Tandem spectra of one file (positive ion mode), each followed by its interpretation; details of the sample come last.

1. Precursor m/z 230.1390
strong (>30%): 230.138 [C12H16N5+ precursor]
medium (5-30%): 42.034 [C2H4N+ loss of C10H12N4] 124.087 [C6H10N3+ loss of C6H6N2] 189.112 [C10H13N4+ loss of C2H3N] 149.083 [C7H9N4+ loss of C5H7N] 212.232 107.062 [C6H7N2+ loss of C6H9N3] 148.087 [C8H10N3+ loss of C4H6N2] 213.071 184.073
weak (<5%): 82.067 [C5H8N+ loss of C7H8N4] 106.064 [C7H8N+ loss of C5H8N4] 144.083 99.967
Annotation?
Ion formula C12H16N5+; adduct and structure open. Likely class: Diazines. Confidence 0.94. Retention time: 27.3 min.

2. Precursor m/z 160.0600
strong (>30%): 86.060 [C4H8NO+ loss of C2H2O3] 74.061 [C3H8NO+ loss of C3H2O3] 56.050 [C3H6N+ loss of C3H4O4] 42.035 [C2H4N+ loss of C4H6O4] 114.055 [C5H8NO2+ loss of CH2O2]
medium (5-30%): 43.054 [C3H7+ loss of C3H3NO4] 44.050 [C2H6N+ loss of C4H4O4] 60.045 [C2H6NO+ loss of C4H4O3] 132.066 [C5H10NO3+ loss of CO] 58.064 [C3H8N+ loss of C3H2O4] 84.080 145.089
weak (<5%): 86.095 44.070
Annotation?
Ion formula C6H10NO4+; adduct and structure open. Likely class: Carboxylic acids and derivatives. Confidence 0.99. Retention time: 27.6 min.

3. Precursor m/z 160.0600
strong (>30%): 56.050 [C3H6N+ loss of C3H4O4] 86.060 [C4H8NO+ loss of C2H2O3] 74.060 [C3H8NO+ loss of C3H2O3] 42.034 [C2H4N+ loss of C4H6O4] 60.045 [C2H6NO+ loss of C4H4O3] 114.055 [C5H8NO2+ loss of CH2O2]
medium (5-30%): 88.039 [C3H6NO2+ loss of C3H4O2] 132.066 [C5H10NO3+ loss of CO] 45.034 [C2H5O+ loss of C4H5NO3] 102.055 [C4H8NO2+ loss of C2H2O2] 58.029 [C2H4NO+ loss of C4H6O3] 101.047
weak (<5%): 68.050 58.065
Best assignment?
Ion formula C6H10NO4+; adduct and structure open. Likely class: Carboxylic acids and derivatives. Confidence 0.99. Retention time: 26.9 min.

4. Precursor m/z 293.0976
strong (>30%): 160.060 [C6H10NO4+ from *CCN(CC(=O)O)CC(=O)O] 132.065 [C5H10NO3+ loss of C5H7NO5]
medium (5-30%): 114.055 [C5H8NO2+ loss of C5H9NO6] 88.040 [C3H6NO2+] 86.060 [C4H8NO+] 74.060 [C3H8NO+]
weak (<5%): 60.045 [C2H6NO+] 102.055 [C4H8NO2+ loss of C6H9NO6] 56.050 [C3H6N+] 104.071 [C4H10NO2+ loss of C6H7NO6] 161.063 247.089 133.068
Which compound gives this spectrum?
C10H16N2O8, seen as [M+H]+. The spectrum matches EDTA, O=C(O)CN(CCN(CC(=O)O)CC(=O)O)CC(=O)O (MSI level 2). Belongs to Organic acids and derivatives > Carboxylic acids and derivatives. Retention time: 26.9 min.

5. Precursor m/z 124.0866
strong (>30%): 83.060 [C4H7N2+ loss of C2H3N] 42.035 [C2H4N+ loss of C4H6N2] 124.086 [C6H10N3+ precursor]
medium (5-30%): 80.049 [C5H6N+ loss of CH4N2] 66.033 [C4H4N+ loss of C2H6N2] 107.058
weak (<5%): 69.034 106.063 77.040 83.101 42.063
Identity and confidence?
Ion formula C6H10N3+; adduct and structure open. Confidence 1.00. Retention time: 26.8 min.

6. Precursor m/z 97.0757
strong (>30%): 97.076 [C5H9N2+ precursor] 56.050 [C3H6N+ loss of C2H3N] 41.040 81.045 [C4H5N2+ loss of CH4]
medium (5-30%): 70.065 [C4H8N+ loss of HCN] 42.034 [C2H4N+ loss of C3H5N] 69.050 54.034 [C3H4N+ loss of C2H5N] 95.061
weak (<5%): 43.035
Identity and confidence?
Ion formula C5H9N2+; adduct and structure open. Likely class: Azoles. Possibly formed in the source. Confidence 1.00. Retention time: 27.2 min.

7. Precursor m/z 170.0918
strong (>30%): 96.068 109.076 [C6H9N2+ loss of CH3NO2]
medium (5-30%): 95.060 [C5H7N2+ loss of C2H5NO2] 126.103 [C6H12N3+ loss of CO2] 97.076 [C5H9N2+ loss of C2H3NO2] 83.060 [C4H7N2+ loss of C3H5NO2] 170.092 [C7H12N3O2+ precursor]
weak (<5%): 82.066 [C5H8N+ loss of C2H4N2O2] 153.063 42.034 [C2H4N+ loss of C5H8N2O2] 68.049 [C4H6N+ loss of C3H6N2O2] 41.039 124.085 125.073
Annotation?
C7H12N3O2+; most likely C7H11N3O2 as [M+H]+. No structure assigned. Likely class: Carboxylic acids and derivatives. Confidence 0.96. Retention time: 27.8 min.
Structure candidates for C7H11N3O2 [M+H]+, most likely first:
- 3-methylhistidine, Cn1cncc1CC(N)C(=O)O (28%)
- 1-Methyl-L-histidine, Cn1cnc(CC(N)C(=O)O)c1 (19%)
- none of these (53%)

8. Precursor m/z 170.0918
strong (>30%): 96.068 109.076 [C6H9N2+ loss of CH3NO2]
medium (5-30%): 97.076 [C5H9N2+ from *Cc1cncn1C] 95.060 [C5H7N2+ from *Cc1cncn1C] 170.092 [C7H12N3O2+ precursor] 83.060 [C4H7N2+ from *c1cncn1C] 125.071 [C6H9N2O+ loss of CH3NO] 68.050 [C4H6N+ loss of C3H6N2O2] 126.102 [C6H12N3+ loss of CO2]
weak (<5%): 56.050 81.045 153.065 [C7H9N2O2+ loss of NH3] 41.039 85.076
Annotation?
Neutral formula C7H11N3O2 ([M+H]+); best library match 3-methylhistidine, SMILES c1ncn(C)c1CC(N)C(=O)O. No standard was run, so an isomer is possible. Compound class: Organic acids and derivatives > Carboxylic acids and derivatives. Retention time: 27.3 min.

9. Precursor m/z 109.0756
strong (>30%): 68.050 [C4H6N+ loss of C2H3N] 41.039 [C3H5+ loss of C3H4N2] 109.076 [C6H9N2+ precursor] 42.034 [C2H4N+ loss of C4H5N] 55.055 [C4H7+ loss of C2H2N2]
medium (5-30%): 67.042 82.065 [C5H8N+ loss of HCN] 65.039 [C5H5+ loss of CH4N2] 81.032 80.050 [C5H6N+ loss of CH3N] 67.053 [C5H7+ loss of CH2N2] 44.050 [C2H6N+ loss of C4H3N] 92.051 [C6H6N+ loss of NH3] 43.018
What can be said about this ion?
Ion formula C6H9N2+; adduct and structure open. Confidence 1.00. Retention time: 27.1 min.

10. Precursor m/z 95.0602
strong (>30%): 95.060 [C5H7N2+ precursor]
medium (5-30%): 54.034 [C3H4N+ loss of C2H3N] 42.035 [C2H4N+ loss of C3H3N] 68.050 [C4H6N+ loss of HCN] 41.039 [C3H5+ loss of C2H2N2] 80.038 78.033 [C5H4N+ loss of NH3]
weak (<5%): 51.024 [C4H3+ loss of CH4N2] 67.053 68.031 55.052 67.026
What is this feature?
Ion formula C5H7N2+; adduct and structure open. Confidence 1.00. Retention time: 27.3 min.

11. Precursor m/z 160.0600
strong (>30%): 86.061 [C4H8NO+ loss of C2H2O3] 56.050 [C3H6N+ loss of C3H4O4] 45.034 [C2H5O+ loss of C4H5NO3] 74.060 [C3H8NO+ loss of C3H2O3] 60.045 [C2H6NO+ loss of C4H4O3]
medium (5-30%): 42.035 102.054 [C4H8NO2+ loss of C2H2O2] 59.013 [C2H3O2+ loss of C4H7NO2] 142.067 73.051 84.945 132.063 58.028 [C2H4NO+ loss of C4H6O3]
weak (<5%): 114.051
What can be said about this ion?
Ion formula C6H10NO4+; adduct and structure open. Likely class: Carboxylic acids and derivatives. Confidence 0.99. Retention time: 27.6 min.

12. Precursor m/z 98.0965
strong (>30%): 70.065 [C4H8N+ loss of C2H4] 98.096 [C6H12N+ precursor] 42.035 [C2H4N+ loss of C4H8]
medium (5-30%): 44.050 [C2H6N+ loss of C4H6] 81.042 43.038 69.052
weak (<5%): 81.057 70.943 71.947 70.104
Which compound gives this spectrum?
Ion formula C6H12N+; adduct and structure open. Confidence 0.99. Retention time: 27.9 min.
Structure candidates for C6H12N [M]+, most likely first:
- 1-ethyl-3,4-dihydro-2H-pyrrol-1-ium, CC[N+]1=CCCC1 (17%)
- none of these (83%)

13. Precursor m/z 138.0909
strong (>30%): 138.091 [C8H12NO+ precursor] 121.087
medium (5-30%): 95.073 82.065 [C5H8N+ loss of C3H4O]
weak (<5%): 70.066 [C4H8N+ loss of C4H4O] 79.053 111.056 93.070 [C7H9+ loss of CH3NO] 122.059 [C7H8NO+ loss of CH4] 41.038 [C3H5+ loss of C5H7NO] 96.045 [C5H6NO+ loss of C3H6] 56.049 [C3H6N+ loss of C5H6O] 121.125 94.060
What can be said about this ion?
Ion formula C8H12NO+; adduct and structure open. Likely class: Pyridines and derivatives. Confidence 1.00. Retention time: 27.2 min.
Structure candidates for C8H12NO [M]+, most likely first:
- 1-hydroxy-2,4,6-trimethylpyridin-1-ium, Cc1cc(C)[n+](O)c(C)c1 (15%)
- 1-hydroxy-2,3,4-trimethylpyridin-1-ium, Cc1cc[n+](O)c(C)c1C (10%)
- 1-hydroxy-2,4,5-trimethylpyridin-1-ium, Cc1cc(C)[n+](O)cc1C (10%)
- 1-hydroxy-2,3,6-trimethylpyridin-1-ium, Cc1ccc(C)[n+](O)c1C (8%)
- none of these (57%)

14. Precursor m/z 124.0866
strong (>30%): 124.087 [C6H10N3+ precursor] 42.035 [C2H4N+ loss of C4H6N2] 83.061 [C4H7N2+ loss of C2H3N]
medium (5-30%): 56.049 [C3H6N+ loss of C3H4N2] 81.057 97.075 [C5H9N2+ loss of HCN] 82.053 81.043 69.043 [C3H5N2+ loss of C3H5N] 95.058 107.059 [C6H7N2+ loss of NH3] 66.035 [C4H4N+ loss of C2H6N2] 79.054
weak (<5%): 77.040
Which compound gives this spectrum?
Ion formula C6H10N3+; adduct and structure open. Confidence 1.00. Retention time: 27.4 min.

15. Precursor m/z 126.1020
strong (>30%): 96.068 109.076 [C6H9N2+ loss of NH3] 97.076 [C5H9N2+ loss of CH3N]
medium (5-30%): 95.060 [C5H7N2+ loss of CH5N] 126.102 [C6H12N3+ precursor] 56.049 [C3H6N+ loss of C3H6N2] 68.050 [C4H6N+ loss of C2H6N2]
weak (<5%): 55.054 [C4H7+ loss of C2H5N3] 41.040 [C3H5+ loss of C3H7N3] 81.044 80.049 42.034 98.076 44.051
Identity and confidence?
C6H12N3+; most likely C6H11N3 as [M+H]+. No structure assigned. Likely class: Azoles. Confidence 1.00. Retention time: 27.4 min.
Structure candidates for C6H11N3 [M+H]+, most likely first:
- 3-methylhistamine, Cn1cncc1CCN (38%)
- 1-Methylhistamine, Cn1cnc(CCN)c1 (5%)
- none of these (57%)

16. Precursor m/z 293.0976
strong (>30%): 132.065 [C5H10NO3+ loss of C5H7NO5] 160.060 [C6H10NO4+ from *CCN(CC(=O)O)CC(=O)O]
medium (5-30%): 74.060 [C3H8NO+] 88.036 114.054 [C5H8NO2+ loss of C5H9NO6] 60.045 [C2H6NO+] 157.955 161.063 133.068 86.060 [C4H8NO+]
weak (<5%): 73.052 247.092 [C9H15N2O6+ loss of CH2O2] 85.101 162.062
Which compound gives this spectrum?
C10H16N2O8, seen as [M+H]+. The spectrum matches EDTA, O=C(O)CN(CCN(CC(=O)O)CC(=O)O)CC(=O)O (MSI level 2). Compound class: Organic acids and derivatives > Carboxylic acids and derivatives. Retention time: 27.5 min.

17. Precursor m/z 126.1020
strong (>30%): 96.068 97.075 [C5H9N2+ loss of CH3N] 109.076 [C6H9N2+ loss of NH3] 95.060 [C5H7N2+ loss of CH5N]
medium (5-30%): 126.102 [C6H12N3+ precursor] 84.044 70.065 [C4H8N+ loss of C2H4N2] 55.053 [C4H7+ loss of C2H5N3] 108.063 55.042 79.053
weak (<5%): 67.040 96.104 72.938
Best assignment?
C6H12N3+; most likely C6H11N3 as [M+H]+. No structure assigned. Likely class: Azoles. Confidence 0.97. Retention time: 26.9 min.
Structure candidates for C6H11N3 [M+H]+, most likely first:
- 3-methylhistamine, Cn1cncc1CCN (28%)
- 1-Methylhistamine, Cn1cnc(CCN)c1 (5%)
- none of these (67%)

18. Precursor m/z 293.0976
strong (>30%): 160.060 [C6H10NO4+ from *CCN(CC(=O)O)CC(=O)O] 132.065 [C5H10NO3+ loss of C5H7NO5]
medium (5-30%): 86.062 [C4H8NO+] 114.055 [C5H8NO2+ loss of C5H9NO6] 88.039 [C3H6NO2+] 104.071 [C4H10NO2+ loss of C6H7NO6] 74.059 [C3H8NO+]
weak (<5%): 102.056 [C4H8NO2+ loss of C6H9NO6] 55.056 247.088 161.061 179.118 193.120 59.048
Annotation?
[M+H]+ of EDTA (C10H16N2O8); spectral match. O=C(O)CN(CCN(CC(=O)O)CC(=O)O)CC(=O)O. Belongs to Organic acids and derivatives > Carboxylic acids and derivatives. Retention time: 27.4 min.

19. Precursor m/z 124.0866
strong (>30%): 124.086 [C6H10N3+ precursor] 42.034 [C2H4N+ loss of C4H6N2] 83.061 [C4H7N2+ loss of C2H3N]
medium (5-30%): 82.072 43.018 66.033 [C4H4N+ loss of C2H6N2] 106.067 56.050 [C3H6N+ loss of C3H4N2]
weak (<5%): 107.057 109.064 95.060 83.095
What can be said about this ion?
Ion formula C6H10N3+; adduct and structure open. Confidence 1.00. Retention time: 27.4 min.

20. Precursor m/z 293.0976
strong (>30%): 160.060 [C6H10NO4+ from *CCN(CC(=O)O)CC(=O)O] 132.065 [C5H10NO3+ loss of C5H7NO5]
medium (5-30%): 88.040 [C3H6NO2+] 114.055 [C5H8NO2+ loss of C5H9NO6] 86.060 [C4H8NO+] 74.060 [C3H8NO+]
weak (<5%): 102.055 [C4H8NO2+ loss of C6H9NO6] 60.045 [C2H6NO+] 56.050 [C3H6N+] 161.062 104.070 [C4H10NO2+ loss of C6H7NO6] 42.034 247.092 [C9H15N2O6+ loss of CH2O2] 133.068
What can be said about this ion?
C10H16N2O8, seen as [M+H]+. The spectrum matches EDTA, O=C(O)CN(CCN(CC(=O)O)CC(=O)O)CC(=O)O (MSI level 2). Class: Organic acids and derivatives / Carboxylic acids and derivatives. Retention time: 26.9 min.

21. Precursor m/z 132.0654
strong (>30%): 56.050 [C3H6N+ loss of C2H4O3] 42.034 [C2H4N+ loss of C3H6O3] 45.034 [C2H5O+ loss of C3H5NO2] 62.929
medium (5-30%): 74.059 [C3H8NO+ loss of C2H2O2] 103.953 86.061 [C4H8NO+ loss of CH2O2] 54.033 [C3H4N+ loss of C2H6O3] 67.935 60.046 [C2H6NO+ loss of C3H4O2] 58.066 [C3H8N+ loss of C2H2O3] 44.049 [C2H6N+ loss of C3H4O3] 72.081 43.029
Annotation?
Ion formula C5H10NO3+; adduct and structure open. Confidence 0.95. Retention time: 27.0 min.

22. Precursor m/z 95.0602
strong (>30%): 68.049 [C4H6N+ loss of HCN] 95.060 [C5H7N2+ precursor] 54.034 [C3H4N+ loss of C2H3N] 42.034 [C2H4N+ loss of C3H3N]
medium (5-30%): 41.039 [C3H5+ loss of C2H2N2] 78.033 [C5H4N+ loss of NH3] 69.043 [C3H5N2+ loss of C2H2] 66.034 [C4H4N+ loss of CH3N] 55.055 [C4H7+ loss of CN2]
weak (<5%): 67.053 51.021 53.039 80.034 68.087
Which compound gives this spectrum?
Ion formula C5H7N2+; adduct and structure open. Possibly formed in the source. Confidence 1.00. Retention time: 27.3 min.

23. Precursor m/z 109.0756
strong (>30%): 109.076 [C6H9N2+ precursor] 68.049 [C4H6N+ loss of C2H3N] 41.039 [C3H5+ loss of C3H4N2] 67.042 92.049 [C6H6N+ loss of NH3] 67.055 [C5H7+ loss of CH2N2]
medium (5-30%): 82.065 [C5H8N+ loss of HCN] 42.034 [C2H4N+ loss of C4H5N] 81.043 [C4H5N2+ loss of C2H4] 79.053 55.056 65.037 66.033 [C4H4N+ loss of C2H5N]
weak (<5%): 68.077
Annotation?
Ion formula C6H9N2+; adduct and structure open. Possibly formed in the source. Confidence 1.00. Retention time: 27.2 min.

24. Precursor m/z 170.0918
strong (>30%): 96.068 109.076 [C6H9N2+ loss of CH3NO2]
medium (5-30%): 97.076 [C5H9N2+ from *Cc1cncn1C] 95.060 [C5H7N2+ from *Cc1cncn1C] 125.070 [C6H9N2O+ loss of CH3NO] 170.093 [C7H12N3O2+ precursor] 153.064 83.060 [C4H7N2+ from *c1cncn1C]
weak (<5%): 68.050 [C4H6N+ loss of C3H6N2O2] 126.102 [C6H12N3+ loss of CO2] 135.055 42.034 58.064 70.065
Which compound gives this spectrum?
Level 2: 3-methylhistidine | C7H11N3O2 | [M+H]+ | Cn1cncc1CC(N)C(=O)O. (Organic acids and derivatives / Carboxylic acids and derivatives). Retention time: 27.8 min.

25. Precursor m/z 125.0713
strong (>30%): 97.076 [C5H9N2+ loss of CO] 96.069 125.070 [C6H9N2O+ precursor] 95.060 [C5H7N2+ loss of CH2O]
medium (5-30%): 81.044 [C4H5N2+ loss of C2H4O] 107.057 42.034 [C2H4N+ loss of C4H5NO] 41.040 [C3H5+ loss of C3H4N2O] 83.061 [C4H7N2+ loss of C2H2O] 84.043 [C4H6NO+ loss of C2H3N] 84.063 81.069 54.034 [C3H4N+ loss of C3H5NO] 70.066 [C4H8N+ loss of C2HNO]
Identity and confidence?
C6H9N2O+; most likely C6H8N2O as [M+H]+. No structure assigned. Confidence 0.84. Retention time: 26.8 min.
Structure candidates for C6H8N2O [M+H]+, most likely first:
- 2-(3-methylimidazol-4-yl)acetaldehyde, Cn1cncc1CC=O (7%)
- Cn1cnc(CC=O)c1 (7%)
- none of these (86%)

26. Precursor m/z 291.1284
strong (>30%): 160.060 [C6H10NO4+ loss of C4H9N3O2] 97.028 [C5H5O2+ loss of C5H14N4O4] 132.066 [C5H10NO3+ loss of C5H9N3O3] 159.075 [C6H11N2O3+ loss of C4H8N2O3]
medium (5-30%): 113.071 [C5H9N2O+ loss of C5H10N2O5] 130.050 [C5H8NO3+ loss of C5H11N3O3] 131.082 [C5H11N2O2+ loss of C5H8N2O4] 74.061 [C3H8NO+] 86.060 [C4H8NO+] 114.052 165.870 208.060 101.070 [C4H9N2O+ loss of C6H10N2O5] 158.089
Annotation?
C10H19N4O6+; most likely C10H18N4O6 as [M+H]+. No structure assigned. Likely class: Carboxylic acids and derivatives. Confidence 0.94. Retention time: 27.2 min.
Structure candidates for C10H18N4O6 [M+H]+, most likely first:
- NC(=O)CN(CCN(CC(=O)O)CC(=O)O)CC(N)=O (31%)
- NC(=O)CN(CCN(CC(N)=O)CC(=O)O)CC(=O)O (15%)
- NC(=O)CN(CCN(CNC=O)CC(=O)O)COC=O (4%)
- none of these (50%)

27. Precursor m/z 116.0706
strong (>30%): 44.051 [C2H6N+ loss of C3H4O2] 81.070 56.049 [C3H6N+ loss of C2H4O2] 98.070 53.038 [C4H5+ loss of CH5NO2]
medium (5-30%): 42.034 [C2H4N+ loss of C3H6O2] 45.033 [C2H5O+ loss of C3H5NO] 43.029 57.057 74.098
weak (<5%): 81.097 81.106
Annotation?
C5H10NO2+; most likely C5H9NO2 as [M+H]+. No structure assigned. Confidence 0.97. Retention time: 26.9 min.

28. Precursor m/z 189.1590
strong (>30%): 84.081 [C5H10N+ loss of C4H11NO2]
medium (5-30%): 60.081 [C3H10N+ protonated trimethylamine] 130.084 67.054 [C5H7+ loss of C4H14N2O2]
weak (<5%): 132.064 144.136 83.951 74.024 [C2H4NO2+ loss of C7H17N] 72.081 189.159 [C9H21N2O2+ precursor] 74.070 69.057 130.055 102.091
What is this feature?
Putatively Nepsilon,nepsilon,nepsilon-trimethyllysine (C9H20N2O2, [M+H]+): C(CCCC(N)C(=O)[O-])[N+](C)(C)C. Class: Organic acids and derivatives > Carboxylic acids and derivatives. Retention time: 27.1 min.

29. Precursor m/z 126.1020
strong (>30%): 96.068 109.076 [C6H9N2+ loss of NH3]
medium (5-30%): 95.061 [C5H7N2+ loss of CH5N] 97.076 [C5H9N2+ loss of CH3N] 126.102 [C6H12N3+ precursor] 56.050 [C3H6N+ loss of C3H6N2] 85.049
weak (<5%): 82.064 44.050 43.038 42.035 68.050 69.058 108.061
Identity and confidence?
C6H12N3+; most likely C6H11N3 as [M+H]+. No structure assigned. Likely class: Azoles. Confidence 0.99. Retention time: 27.4 min.
Structure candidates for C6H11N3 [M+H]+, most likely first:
- 3-methylhistamine, Cn1cncc1CCN (38%)
- 1-Methylhistamine, Cn1cnc(CCN)c1 (5%)
- none of these (57%)

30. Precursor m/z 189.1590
strong (>30%): 84.081 [C5H10N+ loss of C4H11NO2]
medium (5-30%): 130.086 [C6H12NO2+ loss of C3H9N] 60.081 [C3H10N+ protonated trimethylamine]
weak (<5%): 189.159 [C9H21N2O2+ precursor] 144.137 [C8H18NO+ loss of CH3NO] 67.054 [C5H7+ loss of C4H14N2O2] 56.051 [C3H6N+ loss of C6H15NO2] 42.035 85.064 [C5H9O+ loss of C4H12N2O] 74.072
Identity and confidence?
Level 2: Nepsilon,nepsilon,nepsilon-trimethyllysine | C9H20N2O2 | [M+H]+ | C[N+](C)(C)CCCCC(N)C(=O)[O-]. Belongs to Organic acids and derivatives > Carboxylic acids and derivatives. Retention time: 27.7 min.

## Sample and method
Source: Homo sapiens
Instrument: 6545 Q-TOF LC/MS
Study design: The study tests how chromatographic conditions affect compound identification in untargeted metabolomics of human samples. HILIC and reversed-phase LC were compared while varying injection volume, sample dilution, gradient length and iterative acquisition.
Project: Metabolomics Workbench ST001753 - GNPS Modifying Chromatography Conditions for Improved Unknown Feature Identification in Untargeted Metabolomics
Keywords: GNPS
MassIVE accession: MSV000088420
